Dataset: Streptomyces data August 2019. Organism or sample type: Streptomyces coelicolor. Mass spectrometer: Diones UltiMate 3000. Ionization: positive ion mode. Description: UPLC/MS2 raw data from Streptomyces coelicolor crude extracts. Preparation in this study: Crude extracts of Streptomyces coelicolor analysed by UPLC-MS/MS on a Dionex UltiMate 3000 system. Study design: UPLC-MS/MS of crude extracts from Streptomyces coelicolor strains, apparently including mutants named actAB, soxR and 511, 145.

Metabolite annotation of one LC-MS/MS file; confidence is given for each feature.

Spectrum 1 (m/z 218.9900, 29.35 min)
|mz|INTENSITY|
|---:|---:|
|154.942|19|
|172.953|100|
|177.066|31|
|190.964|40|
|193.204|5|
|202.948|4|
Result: No confident match or formula.

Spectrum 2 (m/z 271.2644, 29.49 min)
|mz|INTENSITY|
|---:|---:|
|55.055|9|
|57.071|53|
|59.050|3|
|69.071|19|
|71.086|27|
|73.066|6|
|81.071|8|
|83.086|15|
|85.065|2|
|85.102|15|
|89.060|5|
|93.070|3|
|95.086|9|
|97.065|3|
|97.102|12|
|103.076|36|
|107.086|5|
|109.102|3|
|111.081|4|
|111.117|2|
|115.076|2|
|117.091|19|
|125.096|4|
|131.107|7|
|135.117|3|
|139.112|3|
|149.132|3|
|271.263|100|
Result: C17H35O2+; most likely C17H34O2 as [M+H]+. No structure assigned. Class: Fatty Acyls.
Structure candidates for C17H34O2 [M+H]+, most likely first: Methyl hexadecanoate, CCCCCCCCCCCCCCCC(=O)OC, p=0.38 | not listed, p=0.62
Assigned peaks: 55.055: C4H7+ | 57.071: C4H9+ | 59.050: C3H7O+ | 69.071: C5H9+ | 71.086: C5H11+ | 73.066: C4H9O+ | 81.071: C6H9+ | 83.086: C6H11+ | 85.065: C5H9O+ | 85.102: C6H13+ | 93.070: C7H9+ | 95.086: C7H11+ | 97.065: C6H9O+ | 97.102: C7H13+ | 103.076: C5H11O2+ | 107.086: C8H11+ | 109.102: C8H13+ | 111.081: C7H11O+ | 111.117: C8H15+ | 115.076: C6H11O2+ | 117.091: C6H13O2+ | 125.096: C8H13O+ | 131.107: C7H15O2+ | 135.117: C10H15+ | 139.112: C9H15O+ | 149.132: C11H17+ | 271.263: C17H35O2+ (precursor)

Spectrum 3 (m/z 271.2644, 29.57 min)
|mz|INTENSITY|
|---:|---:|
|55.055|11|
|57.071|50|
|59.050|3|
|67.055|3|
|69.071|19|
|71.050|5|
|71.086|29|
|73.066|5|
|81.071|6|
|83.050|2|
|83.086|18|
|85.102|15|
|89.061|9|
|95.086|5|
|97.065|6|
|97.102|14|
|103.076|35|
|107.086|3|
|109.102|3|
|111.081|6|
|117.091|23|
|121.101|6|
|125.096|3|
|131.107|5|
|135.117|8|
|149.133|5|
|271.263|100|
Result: C17H35O2+; most likely C17H34O2 as [M+H]+. No structure assigned. Class: Fatty Acyls.
Structure candidates for C17H34O2 [M+H]+, most likely first: Methyl hexadecanoate, CCCCCCCCCCCCCCCC(=O)OC, p=0.38 | not listed, p=0.62
Assigned peaks: 55.055: C4H7+ | 57.071: C4H9+ | 59.050: C3H7O+ | 67.055: C5H7+ | 69.071: C5H9+ | 71.050: C4H7O+ | 71.086: C5H11+ | 73.066: C4H9O+ | 81.071: C6H9+ | 83.050: C5H7O+ | 83.086: C6H11+ | 85.102: C6H13+ | 95.086: C7H11+ | 97.065: C6H9O+ | 97.102: C7H13+ | 103.076: C5H11O2+ | 107.086: C8H11+ | 109.102: C8H13+ | 111.081: C7H11O+ | 117.091: C6H13O2+ | 121.101: C9H13+ | 125.096: C8H13O+ | 131.107: C7H15O2+ | 135.117: C10H15+ | 149.133: C11H17+ | 271.263: C17H35O2+ (precursor)

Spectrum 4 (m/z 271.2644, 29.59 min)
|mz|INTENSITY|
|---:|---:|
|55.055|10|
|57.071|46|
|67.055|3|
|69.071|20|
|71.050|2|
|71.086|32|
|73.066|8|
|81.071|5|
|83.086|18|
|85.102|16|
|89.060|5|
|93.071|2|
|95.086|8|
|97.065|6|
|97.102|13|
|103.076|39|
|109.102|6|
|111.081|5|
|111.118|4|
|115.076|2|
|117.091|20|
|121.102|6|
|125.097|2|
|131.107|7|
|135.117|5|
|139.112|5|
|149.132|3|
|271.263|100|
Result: C17H35O2+; most likely C17H34O2 as [M+H]+. No structure assigned. Class: Fatty Acyls.
Structure candidates for C17H34O2 [M+H]+, most likely first: Methyl hexadecanoate, CCCCCCCCCCCCCCCC(=O)OC, p=0.38 | not listed, p=0.62
Assigned peaks: 55.055: C4H7+ | 57.071: C4H9+ | 67.055: C5H7+ | 69.071: C5H9+ | 71.050: C4H7O+ | 71.086: C5H11+ | 73.066: C4H9O+ | 81.071: C6H9+ | 83.086: C6H11+ | 85.102: C6H13+ | 93.071: C7H9+ | 95.086: C7H11+ | 97.065: C6H9O+ | 97.102: C7H13+ | 103.076: C5H11O2+ | 109.102: C8H13+ | 111.081: C7H11O+ | 111.118: C8H15+ | 115.076: C6H11O2+ | 117.091: C6H13O2+ | 121.102: C9H13+ | 125.097: C8H13O+ | 131.107: C7H15O2+ | 135.117: C10H15+ | 139.112: C9H15O+ | 271.263: C17H35O2+ (precursor)

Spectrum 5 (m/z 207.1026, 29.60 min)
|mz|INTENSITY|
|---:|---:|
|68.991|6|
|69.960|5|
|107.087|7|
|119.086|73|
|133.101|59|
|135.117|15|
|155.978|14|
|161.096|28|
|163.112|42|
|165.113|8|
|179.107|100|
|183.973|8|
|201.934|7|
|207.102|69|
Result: Ion formula C12H15O3+; adduct and structure open.
Assigned peaks: 107.087: C8H11+ | 119.086: C9H11+ (loss of C3H4O3) | 133.101: C10H13+ (loss of C2H2O3) | 135.117: C10H15+ (loss of C2O3) | 161.096: C11H13O+ (loss of CH2O2) | 163.112: C11H15O+ (loss of CO2) | 179.107: C11H15O2+ (loss of CO) | 207.102: C12H15O3+ (precursor)

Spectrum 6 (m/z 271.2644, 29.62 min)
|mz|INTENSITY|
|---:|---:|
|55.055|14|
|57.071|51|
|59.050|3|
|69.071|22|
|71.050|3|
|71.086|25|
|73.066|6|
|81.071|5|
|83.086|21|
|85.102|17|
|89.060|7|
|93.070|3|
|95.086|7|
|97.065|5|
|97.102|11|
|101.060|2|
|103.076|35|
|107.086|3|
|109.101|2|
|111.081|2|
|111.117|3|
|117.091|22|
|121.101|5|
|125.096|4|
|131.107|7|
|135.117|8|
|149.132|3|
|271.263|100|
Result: C17H35O2+; most likely C17H34O2 as [M+H]+. No structure assigned. Class: Fatty Acyls.
Structure candidates for C17H34O2 [M+H]+, most likely first: Methyl hexadecanoate, CCCCCCCCCCCCCCCC(=O)OC, p=0.38 | not listed, p=0.62
Assigned peaks: 55.055: C4H7+ | 57.071: C4H9+ | 59.050: C3H7O+ | 69.071: C5H9+ | 71.050: C4H7O+ | 71.086: C5H11+ | 73.066: C4H9O+ | 81.071: C6H9+ | 83.086: C6H11+ | 85.102: C6H13+ | 93.070: C7H9+ | 95.086: C7H11+ | 97.065: C6H9O+ | 97.102: C7H13+ | 101.060: C5H9O2+ | 103.076: C5H11O2+ | 107.086: C8H11+ | 109.101: C8H13+ | 111.081: C7H11O+ | 111.117: C8H15+ | 117.091: C6H13O2+ | 121.101: C9H13+ | 131.107: C7H15O2+ | 135.117: C10H15+ | 271.263: C17H35O2+ (precursor)

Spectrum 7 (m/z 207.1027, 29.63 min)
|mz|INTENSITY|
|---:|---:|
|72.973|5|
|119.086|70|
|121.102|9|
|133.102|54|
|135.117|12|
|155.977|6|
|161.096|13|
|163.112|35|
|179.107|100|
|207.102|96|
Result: Ion formula C12H15O3+; adduct and structure open.
Assigned peaks: 119.086: C9H11+ (loss of C3H4O3) | 121.102: C9H13+ (loss of C3H2O3) | 133.102: C10H13+ (loss of C2H2O3) | 135.117: C10H15+ (loss of C2O3) | 163.112: C11H15O+ (loss of CO2) | 179.107: C11H15O2+ (loss of CO) | 207.102: C12H15O3+ (precursor)

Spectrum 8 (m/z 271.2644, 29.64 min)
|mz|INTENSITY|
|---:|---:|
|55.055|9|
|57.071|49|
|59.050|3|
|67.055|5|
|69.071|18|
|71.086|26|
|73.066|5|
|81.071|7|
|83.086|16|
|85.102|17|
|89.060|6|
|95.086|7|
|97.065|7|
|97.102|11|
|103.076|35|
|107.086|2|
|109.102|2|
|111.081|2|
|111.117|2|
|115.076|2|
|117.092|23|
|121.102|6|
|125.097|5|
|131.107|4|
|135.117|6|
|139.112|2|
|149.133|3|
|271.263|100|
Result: C17H35O2+; most likely C17H34O2 as [M+H]+. No structure assigned. Class: Fatty Acyls.
Structure candidates for C17H34O2 [M+H]+, most likely first: Methyl hexadecanoate, CCCCCCCCCCCCCCCC(=O)OC, p=0.38 | not listed, p=0.62
Assigned peaks: 55.055: C4H7+ | 57.071: C4H9+ | 59.050: C3H7O+ | 67.055: C5H7+ | 69.071: C5H9+ | 71.086: C5H11+ | 73.066: C4H9O+ | 81.071: C6H9+ | 83.086: C6H11+ | 85.102: C6H13+ | 95.086: C7H11+ | 97.065: C6H9O+ | 97.102: C7H13+ | 103.076: C5H11O2+ | 107.086: C8H11+ | 109.102: C8H13+ | 111.081: C7H11O+ | 111.117: C8H15+ | 115.076: C6H11O2+ | 117.092: C6H13O2+ | 121.102: C9H13+ | 125.097: C8H13O+ | 131.107: C7H15O2+ | 135.117: C10H15+ | 139.112: C9H15O+ | 149.133: C11H17+ | 271.263: C17H35O2+ (precursor)

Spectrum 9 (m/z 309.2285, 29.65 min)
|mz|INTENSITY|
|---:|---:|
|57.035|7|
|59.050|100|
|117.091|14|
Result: C15H33O6+; most likely C15H32O6 as [M+H]+. No structure assigned. Class: Organooxygen compounds.
Structure candidates for C15H32O6 [M+H]+, most likely first: PPG (5), CC(O)COC(C)COC(C)COC(C)COC(C)CO, p=0.28 | CC(O)COCC(C)OC(C)COCC(C)OC(C)CO, p=0.08 | CC(O)COC(C)COCC(C)OCC(C)OCC(C)O, p=0.04 | OCCCOCCCOCCCOCCCOCCCO, p=0.03 | not listed, p=0.57
Assigned peaks: 57.035: C3H5O+ | 59.050: C3H7O+ | 117.091: C6H13O2+

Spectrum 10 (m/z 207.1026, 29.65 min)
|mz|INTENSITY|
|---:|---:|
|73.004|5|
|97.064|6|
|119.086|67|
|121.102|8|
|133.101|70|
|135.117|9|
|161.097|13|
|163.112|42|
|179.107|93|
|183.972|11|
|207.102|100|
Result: Ion formula C12H15O3+; adduct and structure open.
Assigned peaks: 119.086: C9H11+ (loss of C3H4O3) | 121.102: C9H13+ (loss of C3H2O3) | 133.101: C10H13+ (loss of C2H2O3) | 135.117: C10H15+ (loss of C2O3) | 161.097: C11H13O+ (loss of CH2O2) | 163.112: C11H15O+ (loss of CO2) | 179.107: C11H15O2+ (loss of CO) | 207.102: C12H15O3+ (precursor)

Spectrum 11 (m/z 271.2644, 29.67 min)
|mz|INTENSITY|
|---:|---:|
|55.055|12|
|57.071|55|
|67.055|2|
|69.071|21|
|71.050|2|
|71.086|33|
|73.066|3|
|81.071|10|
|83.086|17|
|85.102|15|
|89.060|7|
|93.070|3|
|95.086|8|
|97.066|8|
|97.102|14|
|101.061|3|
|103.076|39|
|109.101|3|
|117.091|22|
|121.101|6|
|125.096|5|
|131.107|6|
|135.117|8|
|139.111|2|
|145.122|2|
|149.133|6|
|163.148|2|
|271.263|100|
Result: C17H35O2+; most likely C17H34O2 as [M+H]+. No structure assigned. Class: Fatty Acyls.
Structure candidates for C17H34O2 [M+H]+, most likely first: Methyl hexadecanoate, CCCCCCCCCCCCCCCC(=O)OC, p=0.38 | not listed, p=0.62
Assigned peaks: 55.055: C4H7+ | 57.071: C4H9+ | 67.055: C5H7+ | 69.071: C5H9+ | 71.050: C4H7O+ | 71.086: C5H11+ | 73.066: C4H9O+ | 81.071: C6H9+ | 83.086: C6H11+ | 85.102: C6H13+ | 93.070: C7H9+ | 95.086: C7H11+ | 97.066: C6H9O+ | 97.102: C7H13+ | 101.061: C5H9O2+ | 103.076: C5H11O2+ | 109.101: C8H13+ | 117.091: C6H13O2+ | 121.101: C9H13+ | 125.096: C8H13O+ | 131.107: C7H15O2+ | 135.117: C10H15+ | 149.133: C11H17+ | 271.263: C17H35O2+ (precursor)

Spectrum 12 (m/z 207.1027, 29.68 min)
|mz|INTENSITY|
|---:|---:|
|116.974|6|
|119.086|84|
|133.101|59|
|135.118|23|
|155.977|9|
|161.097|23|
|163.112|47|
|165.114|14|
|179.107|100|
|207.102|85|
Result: Ion formula C12H15O3+; adduct and structure open.
Assigned peaks: 119.086: C9H11+ (loss of C3H4O3) | 133.101: C10H13+ (loss of C2H2O3) | 135.118: C10H15+ (loss of C2O3) | 161.097: C11H13O+ (loss of CH2O2) | 163.112: C11H15O+ (loss of CO2) | 179.107: C11H15O2+ (loss of CO) | 207.102: C12H15O3+ (precursor)
